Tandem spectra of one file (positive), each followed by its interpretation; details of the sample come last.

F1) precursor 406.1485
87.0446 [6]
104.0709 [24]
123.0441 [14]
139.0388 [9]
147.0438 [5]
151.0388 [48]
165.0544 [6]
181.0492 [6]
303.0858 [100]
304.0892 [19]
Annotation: Likely formula C20H23NO8 ([M+H]+, ion C20H24NO8+). Likely class: Flavonoids. Estimated probability 0.95. It comes off at 1.6 min.
Assigned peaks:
- 303.0858 C16H15O6+
- 181.0492 C9H9O4+
- 165.0544 C9H9O3+
- 151.0388 C8H7O3+
- 147.0438 C9H7O2+
- 139.0388 C7H7O3+
- 123.0441 C7H7O2+
- 104.0709 C4H10NO2+
- 87.0446 C4H7O2+
Ranked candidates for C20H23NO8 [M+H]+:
- O=C(O)CCCNCc1c(O)cc(O)c2c1OC(c1ccc(O)c(O)c1)C(O)C2 (in silico) (20%)
- other (80%)

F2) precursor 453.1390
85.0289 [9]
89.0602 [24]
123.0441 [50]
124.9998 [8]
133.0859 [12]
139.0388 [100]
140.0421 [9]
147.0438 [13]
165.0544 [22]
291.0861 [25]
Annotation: Likely formula C21H24O11 ([M+H]+, ion C21H25O11+). Likely class: Flavonoids. Estimated probability 0.97. It comes off at 1.5 min.
Assigned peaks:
- 291.0861 C15H15O6+
- 165.0544 C9H9O3+
- 147.0438 C9H7O2+
- 139.0388 C7H7O3+
- 123.0441 C7H7O2+
- 89.0602 C4H9O2+
- 85.0289 C4H5O2+
Ranked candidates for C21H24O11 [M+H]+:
- Catechin 7-O-glucopyranoside, OCC1OC(Oc2cc(O)c3c(c2)OC(c2ccc(O)c(O)c2)C(O)C3)C(O)C(O)C1O (50%)
- Catechin-5-O-glucoside, OCC1OC(Oc2cc(O)cc3c2CC(O)C(c2ccc(O)c(O)c2)O3)C(O)C(O)C1O (17%)
- Catechin 4'-O-glucopyranoside, OCC1OC(Oc2ccc(C3Oc4cc(O)cc(O)c4CC3O)cc2O)C(O)C(O)C1O (7%)
- Catechin 3'-glucoside, OCC1OC(Oc2cc(C3Oc4cc(O)cc(O)c4CC3O)ccc2O)C(O)C(O)C1O (5%)
- other (21%)

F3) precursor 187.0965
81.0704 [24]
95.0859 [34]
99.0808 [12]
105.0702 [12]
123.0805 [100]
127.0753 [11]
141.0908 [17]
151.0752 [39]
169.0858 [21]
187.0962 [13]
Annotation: The ion is C9H15O4+. Estimated probability 1.00. It comes off at 1.5 min.
Assigned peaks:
- 187.0962 precursor
- 169.0858 C9H13O3+ (loss of H2O)
- 151.0752 C9H11O2+ (loss of 2 H2O)
- 141.0908 C8H13O2+ (loss of CH2O2)
- 127.0753 C7H11O2+ (loss of C2H4O2)
- 123.0805 C8H11O+ (loss of CH2O2 + H2O)
- 105.0702 C8H9+ (loss of CH6O4)
- 99.0808 C6H11O+ (loss of C3H4O3)
- 95.0859 C7H11+ (loss of C2H4O4)
- 81.0704 C6H9+

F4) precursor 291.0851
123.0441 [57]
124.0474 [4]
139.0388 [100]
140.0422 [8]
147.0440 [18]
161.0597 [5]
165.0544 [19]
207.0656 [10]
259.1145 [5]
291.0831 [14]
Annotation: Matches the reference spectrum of epicatechin. Formula C15H14O6, ion [M+H]+, structure Oc1cc(O)c2c(c1)OC(c1ccc(O)c(O)c1)C(O)C2. The spectrum does not separate it from 3`,4,4`,5,7-Pentahydroxyflavan (Oc1cc(O)c2c(c1)OC(c1ccc(O)c(O)c1)CC2O). Belongs to Phenylpropanoids and polyketides > Flavonoids. It comes off at 0.9 min.
Assigned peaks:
- 291.0831 precursor
- 207.0656 C11H11O4+ (loss of C4H4O2)
- 165.0544 C9H9O3+
- 161.0597 C10H9O2+
- 147.0440 C9H7O2+
- 139.0388 C7H7O3+
- 123.0441 C7H7O2+

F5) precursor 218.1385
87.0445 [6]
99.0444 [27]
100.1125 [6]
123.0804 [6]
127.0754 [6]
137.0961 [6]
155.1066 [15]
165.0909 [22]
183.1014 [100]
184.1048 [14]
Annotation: The ion is C10H20NO4+. Estimated probability 1.00. It comes off at 1.4 min.
Assigned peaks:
- 183.1014 C10H15O3+ (loss of H2O + NH3)
- 165.0909 C10H13O2+ (loss of 2 H2O + NH3)
- 155.1066 C9H15O2+ (loss of CH5NO2)
- 137.0961 C9H13O+ (loss of CH7NO3)
- 127.0754 C7H11O2+ (loss of C3H9NO2)
- 123.0804 C8H11O+ (loss of C2H9NO3)
- 99.0444 C5H7O2+
- 87.0445 C4H7O2+

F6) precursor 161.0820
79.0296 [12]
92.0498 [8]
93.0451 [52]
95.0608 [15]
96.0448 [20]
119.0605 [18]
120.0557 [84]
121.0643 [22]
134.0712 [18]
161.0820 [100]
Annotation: The ion is C8H9N4+. Estimated probability 0.97. It comes off at 0.3 min.
Assigned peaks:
- 161.0820 precursor
- 134.0712 C7H8N3+ (loss of HCN)
- 121.0643 C6H7N3+•
- 120.0557 C6H6N3+ (loss of C2H3N)
- 119.0605 C7H7N2+ (loss of CH2N2)
- 95.0608 C5H7N2+ (loss of C3H2N2)
- 93.0451 C5H5N2+ (loss of C3H4N2)
- 92.0498 C6H6N+ (loss of C2H3N3)
- 79.0296 C4H3N2+ (loss of C4H6N2)

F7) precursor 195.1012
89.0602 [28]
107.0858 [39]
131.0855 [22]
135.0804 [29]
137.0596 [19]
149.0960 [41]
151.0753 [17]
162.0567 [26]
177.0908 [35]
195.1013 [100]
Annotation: The ion is C11H15O3+. Estimated probability 1.00. It comes off at 1.4 min.
Assigned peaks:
- 195.1013 precursor
- 177.0908 C11H13O2+ (loss of H2O)
- 151.0753 C9H11O2+ (loss of C2H4O)
- 149.0960 C10H13O+ (loss of CH2O2)
- 137.0596 C8H9O2+ (loss of C3H6O)
- 135.0804 C9H11O+ (loss of C2H4O2)
- 131.0855 C10H11+ (loss of CH2O2 + H2O)
- 107.0858 C8H11+ (loss of C3H4O3)

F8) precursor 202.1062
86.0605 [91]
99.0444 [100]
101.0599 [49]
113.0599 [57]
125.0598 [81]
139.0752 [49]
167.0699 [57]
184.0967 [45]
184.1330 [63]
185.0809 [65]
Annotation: The ion is C9H16NO4+. Estimated probability 0.99. It comes off at 1.0 min.
Assigned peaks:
- 185.0809 C9H13O4+ (loss of NH3)
- 184.0967 C9H14NO3+ (loss of H2O)
- 167.0699 C9H11O3+ (loss of H2O + NH3)
- 139.0752 C8H11O2+ (loss of CH5NO2)
- 125.0598 C7H9O2+ (loss of C2H7NO2)
- 113.0599 C6H9O2+ (loss of C3H7NO2)
- 101.0599 C5H9O2+
- 99.0444 C5H7O2+

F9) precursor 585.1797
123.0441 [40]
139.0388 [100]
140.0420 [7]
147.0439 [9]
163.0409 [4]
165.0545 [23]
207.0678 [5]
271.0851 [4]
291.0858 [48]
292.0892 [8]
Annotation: The ion is C26H33O15+. Likely class: Flavonoids. Estimated probability 1.00. It comes off at 1.5 min.
Assigned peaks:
- 291.0858 C15H15O6+
- 165.0545 C9H9O3+
- 147.0439 C9H7O2+
- 139.0388 C7H7O3+
- 123.0441 C7H7O2+

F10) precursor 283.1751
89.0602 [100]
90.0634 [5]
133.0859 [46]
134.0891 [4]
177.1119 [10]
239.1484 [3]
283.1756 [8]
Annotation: C12H26O7, seen as [M+H]+. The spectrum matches Hexaethylene glycol, OCCOCCOCCOCCOCCOCCO (MSI level 2). Belongs to Organic oxygen compounds > Organooxygen compounds. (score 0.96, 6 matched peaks). It comes off at 1.4 min.
Assigned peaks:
- 283.1756 precursor
- 239.1484 C10H23O6+ (loss of C2H4O)
- 177.1119 C8H17O4+ (*CCOCCOCCOCCO)
- 89.0602 C4H9O2+ (*CCOCCO)

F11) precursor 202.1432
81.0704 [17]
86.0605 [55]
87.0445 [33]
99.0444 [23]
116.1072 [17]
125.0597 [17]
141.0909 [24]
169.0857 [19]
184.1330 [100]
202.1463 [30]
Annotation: Likely formula C10H19NO3 ([M+H]+, ion C10H20NO3+). Estimated probability 0.95. It comes off at 1.0 min.
Assigned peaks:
- 184.1330 C10H18NO2+ (loss of H2O)
- 141.0909 C8H13O2+ (loss of C2H7NO)
- 125.0597 C7H9O2+ (loss of C3H11NO)
- 116.1072 C6H14NO+ (loss of C4H6O2)
- 99.0444 C5H7O2+
- 87.0445 C4H7O2+
- 86.0605 C4H8NO+
- 81.0704 C6H9+

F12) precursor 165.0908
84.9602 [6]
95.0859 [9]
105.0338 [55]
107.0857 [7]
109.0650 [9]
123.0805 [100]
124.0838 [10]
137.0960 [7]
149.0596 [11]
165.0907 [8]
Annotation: The ion is C10H13O2+. Estimated probability 1.00. It comes off at 1.4 min.
Assigned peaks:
- 165.0907 precursor
- 149.0596 C9H9O2+ (loss of CH4)
- 137.0960 C9H13O+ (loss of CO)
- 123.0805 C8H11O+ (loss of C2H2O)
- 109.0650 C7H9O+ (loss of C3H4O)
- 107.0857 C8H11+ (loss of C2H2O2)
- 105.0338 C7H5O+ (loss of C3H8O)
- 95.0859 C7H11+ (loss of C3H2O2)

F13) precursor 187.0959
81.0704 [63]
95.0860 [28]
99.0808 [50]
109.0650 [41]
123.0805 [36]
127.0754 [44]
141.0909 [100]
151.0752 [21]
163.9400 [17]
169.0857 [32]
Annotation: Likely formula C9H14O4 ([M+H]+, ion C9H15O4+). Estimated probability 0.93. It comes off at 0.9 min.
Assigned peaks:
- 169.0857 C9H13O3+ (loss of H2O)
- 151.0752 C9H11O2+ (loss of 2 H2O)
- 141.0909 C8H13O2+ (loss of CH2O2)
- 127.0754 C7H11O2+ (loss of C2H4O2)
- 123.0805 C8H11O+ (loss of CH2O2 + H2O)
- 109.0650 C7H9O+ (loss of C2H6O3)
- 99.0808 C6H11O+ (loss of C3H4O3)
- 95.0860 C7H11+ (loss of C2H4O4)
- 81.0704 C6H9+

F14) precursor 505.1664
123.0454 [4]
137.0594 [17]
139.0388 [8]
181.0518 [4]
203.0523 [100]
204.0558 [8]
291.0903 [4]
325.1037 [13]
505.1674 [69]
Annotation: Level 3: C23H30O11 | [M+Na]+ | Hovetrichoside A or isomer | O(C)c1cc(C(OC2OC(CO)C(O)C(O)C2O)C(CO)c2ccc(O)c(OC)c2)ccc1O. Compound class: Stilbenes. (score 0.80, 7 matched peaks). It comes off at 1.6 min.
Assigned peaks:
- 505.1674 precursor
- 325.1037 C17H18NaO5+
- 203.0523 C6H12NaO6+
- 137.0594 C8H9O2+

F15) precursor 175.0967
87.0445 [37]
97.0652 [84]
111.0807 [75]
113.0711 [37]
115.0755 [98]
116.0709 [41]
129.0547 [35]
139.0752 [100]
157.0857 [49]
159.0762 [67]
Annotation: Likely formula C8H14O4 ([M+H]+, ion C8H15O4+). Estimated probability 0.95. It comes off at 0.5 min.
Assigned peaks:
- 157.0857 C8H13O3+ (loss of H2O)
- 139.0752 C8H11O2+ (loss of 2 H2O)
- 129.0547 C6H9O3+ (loss of C2H6O)
- 115.0755 C6H11O2+ (loss of C2H4O2)
- 111.0807 C7H11O+ (loss of CH2O2 + H2O)
- 97.0652 C6H9O+ (loss of C2H6O3)
- 87.0445 C4H7O2+ (loss of C4H8O2)

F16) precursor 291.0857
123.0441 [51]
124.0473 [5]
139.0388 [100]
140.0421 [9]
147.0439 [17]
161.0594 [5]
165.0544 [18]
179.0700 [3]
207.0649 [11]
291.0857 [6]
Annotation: [M+H]+, C15H14O6, Oc1cc(O)c2c(c1)OC(c1ccc(O)c(O)c1)C(O)C2, epicatechin [level 2] The isomer 3`,4,4`,5,7-Pentahydroxyflavan (Oc1cc(O)c2c(c1)OC(c1ccc(O)c(O)c1)CC2O) fits about as well. Class: Phenylpropanoids and polyketides / Flavonoids. It comes off at 1.5 min.
Assigned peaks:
- 291.0857 precursor
- 207.0649 C11H11O4+ (loss of C4H4O2)
- 179.0700 C10H11O3+
- 165.0544 C9H9O3+
- 161.0594 C10H9O2+
- 147.0439 C9H7O2+
- 139.0388 C7H7O3+
- 123.0441 C7H7O2+

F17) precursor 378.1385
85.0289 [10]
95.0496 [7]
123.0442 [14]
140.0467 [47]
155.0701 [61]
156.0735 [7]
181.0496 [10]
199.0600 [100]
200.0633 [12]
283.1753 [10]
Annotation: [M+NH4]+ of C15H20O10: Glucosyringic acid, COc1cc(C(=O)O)cc(OC)c1OC1OC(CO)C(O)C(O)C1O, or an isomer much like it. Likely class: Tannins. Estimated probability 0.94. It comes off at 1.0 min.
Assigned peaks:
- 199.0600 C9H11O5+
- 181.0496 C9H9O4+
- 155.0701 C8H11O3+
- 140.0467 C7H8O3+•
- 123.0442 C7H7O2+
- 95.0496 C6H7O+
- 85.0289 C4H5O2+
Ranked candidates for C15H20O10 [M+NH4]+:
- Glucosyringic acid, COc1cc(C(=O)O)cc(OC)c1OC1OC(CO)C(O)C(O)C1O (40%)
- Benzoic acid + 1O, 2MeO, O-Hex, COc1cc(C(=O)OC2OC(CO)C(O)C(O)C2O)cc(OC)c1O (12%)
- other (48%)

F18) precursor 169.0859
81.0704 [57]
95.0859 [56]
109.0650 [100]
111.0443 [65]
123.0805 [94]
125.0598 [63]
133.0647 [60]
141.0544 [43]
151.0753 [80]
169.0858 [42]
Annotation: The ion is C9H13O3+. Estimated probability 1.00. It comes off at 1.1 min.
Assigned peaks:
- 169.0858 precursor
- 151.0753 C9H11O2+ (loss of H2O)
- 141.0544 C7H9O3+ (loss of C2H4)
- 133.0647 C9H9O+ (loss of 2 H2O)
- 125.0598 C7H9O2+ (loss of C2H4O)
- 123.0805 C8H11O+ (loss of CH2O2)
- 111.0443 C6H7O2+ (loss of C3H6O)
- 109.0650 C7H9O+ (loss of C2H4O2)
- 95.0859 C7H11+ (loss of C2H2O3)
- 81.0704 C6H9+ (loss of C3H4O3)
Ranked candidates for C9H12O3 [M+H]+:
- 3-methyl-2-(3-oxobutyl)-2H-furan-5-one, CC(=O)CCC1OC(=O)C=C1C (18%)
- Epoxyoxophorone, CC1(C)CC(=O)C2OC2(C)C1=O (4%)
- 2-(3-oxobutyl)cyclopentane-1,3-dione, CC(=O)CCC1C(=O)CCC1=O (3%)
- CC(=O)CCC1=C(C)COC1=O (in silico) (3%)
- other (72%)

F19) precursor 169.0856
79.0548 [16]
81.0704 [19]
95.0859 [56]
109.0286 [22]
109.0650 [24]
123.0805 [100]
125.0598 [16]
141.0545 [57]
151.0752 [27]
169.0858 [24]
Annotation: The ion is C9H13O3+. Estimated probability 1.00. It comes off at 1.6 min.
Assigned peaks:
- 169.0858 precursor
- 151.0752 C9H11O2+ (loss of H2O)
- 141.0545 C7H9O3+ (loss of C2H4)
- 125.0598 C7H9O2+ (loss of C2H4O)
- 123.0805 C8H11O+ (loss of CH2O2)
- 109.0650 C7H9O+ (loss of C2H4O2)
- 109.0286 C6H5O2+ (loss of C3H8O)
- 95.0859 C7H11+ (loss of C2H2O3)
- 81.0704 C6H9+ (loss of C3H4O3)
- 79.0548 C6H7+ (loss of C3H6O3)

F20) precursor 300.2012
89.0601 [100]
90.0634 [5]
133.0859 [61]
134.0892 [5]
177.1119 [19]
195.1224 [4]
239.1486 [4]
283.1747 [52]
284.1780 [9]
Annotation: C12H26O7, seen as [M+NH4]+; assigned to Hexaethylene glycol, OCCOCCOCCOCCOCCOCCO. Likely class: Organooxygen compounds. Estimated probability 0.94. It comes off at 1.4 min.
Assigned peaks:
- 283.1747 C12H27O7+ (loss of NH3)
- 89.0601 C4H9O2+ (*CCOCCO)
Ranked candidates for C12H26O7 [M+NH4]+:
- Hexaethylene glycol, OCCOCCOCCOCCOCCOCCO (94%)
- other (6%)

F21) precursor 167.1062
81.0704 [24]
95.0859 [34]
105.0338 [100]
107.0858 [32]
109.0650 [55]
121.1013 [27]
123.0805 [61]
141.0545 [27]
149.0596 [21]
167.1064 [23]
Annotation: The ion is C10H15O2+. Estimated probability 1.00. It comes off at 1.5 min.
Assigned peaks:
- 167.1064 precursor
- 123.0805 C8H11O+ (loss of C2H4O)
- 121.1013 C9H13+ (loss of CH2O2)
- 109.0650 C7H9O+ (loss of C3H6O)
- 107.0858 C8H11+ (loss of C2H4O2)
- 105.0338 C7H5O+ (loss of C3H10O)
- 95.0859 C7H11+ (loss of C3H4O2)
- 81.0704 C6H9+ (loss of C4H6O2)

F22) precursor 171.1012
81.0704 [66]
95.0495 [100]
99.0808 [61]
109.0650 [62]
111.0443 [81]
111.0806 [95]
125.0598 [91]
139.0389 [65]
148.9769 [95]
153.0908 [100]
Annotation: The ion is C9H15O3+. Estimated probability 1.00. It comes off at 0.7 min.
Assigned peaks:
- 153.0908 C9H13O2+ (loss of H2O)
- 125.0598 C7H9O2+ (loss of C2H6O)
- 111.0806 C7H11O+ (loss of C2H4O2)
- 111.0443 C6H7O2+ (loss of C3H8O)
- 109.0650 C7H9O+ (loss of C2H6O2)
- 99.0808 C6H11O+ (loss of C3H4O2)
- 95.0495 C6H7O+ (loss of C3H8O2)
- 81.0704 C6H9+ (loss of C3H6O3)

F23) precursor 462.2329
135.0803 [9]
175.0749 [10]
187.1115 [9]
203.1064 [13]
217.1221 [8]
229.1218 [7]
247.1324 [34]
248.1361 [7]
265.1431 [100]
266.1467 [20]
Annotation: Likely formula C21H32O10 ([M+NH4]+, ion C21H36NO10+). Likely class: Prenol lipids. Estimated probability 0.99. It comes off at 1.6 min.
Assigned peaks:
- 265.1431 C15H21O4+
- 247.1324 C15H19O3+
- 229.1218 C15H17O2+
- 217.1221 C14H17O2+
- 203.1064 C13H15O2+
- 187.1115 C13H15O+
- 175.0749 C11H11O2+
- 135.0803 C9H11O+
Ranked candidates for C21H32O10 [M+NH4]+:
- dihydrophaseic acid 4-O-glucoside, CC(C=CC1(O)C2(C)COC1(C)CC(OC1OC(CO)C(O)C(O)C1O)C2)=CC(=O)O (28%)
- CC1C2(OC3OC(CO)C(O)C(O)C3O)CC34CC(=O)OC3(CC(O)C4C)C1(C)CO2 (5%)
- other (67%)

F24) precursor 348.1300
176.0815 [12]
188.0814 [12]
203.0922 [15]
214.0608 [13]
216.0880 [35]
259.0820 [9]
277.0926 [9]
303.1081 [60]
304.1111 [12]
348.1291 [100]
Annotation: [M+H]+ of C15H17N5O5: Kinetin Riboside, OCC1OC(n2cnc3c(NCc4ccco4)ncnc32)C(O)C1O, or an isomer much like it. Estimated probability 0.91. It comes off at 0.6 min.
Assigned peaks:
- 348.1291 precursor
- 303.1081 C14H15N4O4+ (loss of CH3NO)
- 277.0926 C12H13N4O4+ (loss of C3H5NO)
- 259.0820 C12H11N4O3+ (loss of C3H7NO2)
- 216.0880 C10H10N5O+
- 214.0608 C11H8N3O2+
- 188.0814 C10H10N3O+
- 176.0815 C9H10N3O+
Ranked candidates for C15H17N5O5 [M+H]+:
- Kinetin Riboside, OCC1OC(n2cnc3c(NCc4ccco4)ncnc32)C(O)C1O (48%)
- CC#Cc1nc(N)c2c(C(N)=O)cn(C3OC(CO)C(O)C3O)c2n1 (6%)
- other (46%)

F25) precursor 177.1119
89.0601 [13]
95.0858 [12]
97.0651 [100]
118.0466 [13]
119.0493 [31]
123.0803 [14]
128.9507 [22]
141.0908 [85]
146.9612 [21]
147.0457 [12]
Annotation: Likely formula C8H16O4 ([M+H]+, ion C8H17O4+). Estimated probability 0.94. It comes off at 0.8 min.
Assigned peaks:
- 141.0908 C8H13O2+ (loss of 2 H2O)
- 123.0803 C8H11O+ (loss of 3 H2O)
- 97.0651 C6H9O+ (loss of C2H8O3)
- 95.0858 C7H11+ (loss of CH6O4)
- 89.0601 C4H9O2+ (loss of C4H8O2)
Ranked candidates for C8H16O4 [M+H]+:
- CC(O)C1(O)CCC(O)OC1C (in silico) (18%)
- 2,3-Dihydropyrenophorolic acid, CC(O)CCC(O)CCC(=O)O (4%)
- other (78%)

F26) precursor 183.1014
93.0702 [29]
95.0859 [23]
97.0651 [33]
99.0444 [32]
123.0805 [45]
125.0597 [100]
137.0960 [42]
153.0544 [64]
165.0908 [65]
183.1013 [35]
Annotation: The ion is C10H15O3+. Estimated probability 1.00. It comes off at 1.6 min.
Assigned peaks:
- 183.1013 precursor
- 165.0908 C10H13O2+ (loss of H2O)
- 153.0544 C8H9O3+ (loss of C2H6)
- 137.0960 C9H13O+ (loss of CH2O2)
- 125.0597 C7H9O2+ (loss of C3H6O)
- 123.0805 C8H11O+ (loss of C2H4O2)
- 99.0444 C5H7O2+ (loss of C5H8O)
- 97.0651 C6H9O+ (loss of C4H6O2)
- 95.0859 C7H11+ (loss of C3H4O3)
- 93.0702 C7H9+ (loss of C3H6O3)

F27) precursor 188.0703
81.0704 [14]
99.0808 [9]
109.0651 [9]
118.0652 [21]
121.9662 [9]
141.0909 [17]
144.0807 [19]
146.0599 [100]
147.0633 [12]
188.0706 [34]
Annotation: The ion is C11H10NO2+. Estimated probability 1.00. It comes off at 1.0 min.
Assigned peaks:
- 188.0706 precursor
- 146.0599 C9H8NO+ (loss of C2H2O)
- 144.0807 C10H10N+ (loss of CO2)
- 118.0652 C8H8N+ (loss of C3H2O2)

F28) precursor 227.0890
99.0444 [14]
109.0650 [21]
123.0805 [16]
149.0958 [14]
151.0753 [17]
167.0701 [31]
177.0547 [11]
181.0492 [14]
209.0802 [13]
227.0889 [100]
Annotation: The ion is C9H16NaO5+. Another ion of the same compound would help confirm this. Estimated probability 0.95. It comes off at 1.5 min.
Assigned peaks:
- 227.0889 precursor
- 167.0701 C9H11O3+ (loss of H5NaO2)
- 151.0753 C9H11O2+ (loss of H5NaO3)
- 123.0805 C8H11O+
- 109.0650 C7H9O+
- 99.0444 C5H7O2+

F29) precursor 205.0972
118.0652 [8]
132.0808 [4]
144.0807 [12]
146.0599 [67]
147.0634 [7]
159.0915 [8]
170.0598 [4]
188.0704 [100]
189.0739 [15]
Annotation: C11H12N2O2, seen as [M+H]+. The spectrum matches Tryptophan, NC(Cc1c[nH]c2ccccc12)C(=O)O (MSI level 2). The spectrum does not separate it from O=C(O)CNCc1c[nH]c2ccccc12. (Organoheterocyclic compounds / Indoles and derivatives). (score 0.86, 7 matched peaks). It comes off at 1.0 min.
Assigned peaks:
- 188.0704 C11H10NO2+ (loss of NH3)
- 170.0598 C11H8NO+ (loss of H2O + NH3)
- 159.0915 C10H11N2+ (loss of CH2O2)
- 146.0599 C9H8NO+ (loss of C2H5NO)
- 144.0807 C10H10N+ (loss of CH3NO2)
- 132.0808 C9H10N+ (loss of C2H3NO2)
- 118.0652 C8H8N+ (loss of C3H5NO2)

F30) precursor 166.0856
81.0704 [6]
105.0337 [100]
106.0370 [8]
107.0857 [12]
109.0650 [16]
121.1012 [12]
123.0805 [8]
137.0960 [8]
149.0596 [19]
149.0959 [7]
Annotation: The ion is C9H12NO2+. Estimated probability 0.94. It comes off at 1.5 min.
Assigned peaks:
- 149.0596 C9H9O2+ (loss of NH3)
- 123.0805 C8H11O+ (loss of HNCO)
- 109.0650 C7H9O+ (loss of C2H3NO)
- 107.0857 C8H11+ (loss of CHNO2)
- 105.0337 C7H5O+ (loss of C2H7NO)
- 81.0704 C6H9+ (loss of C3H3NO2)

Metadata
Source given for the study: drinking fountain
Mass spectrometer: Q Exactive
Preparation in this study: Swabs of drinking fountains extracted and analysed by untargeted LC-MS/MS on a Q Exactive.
Material: drinking fountain swab
Setting: public drinking fountain
Title: Wide MS Course Human Habitat Group 5
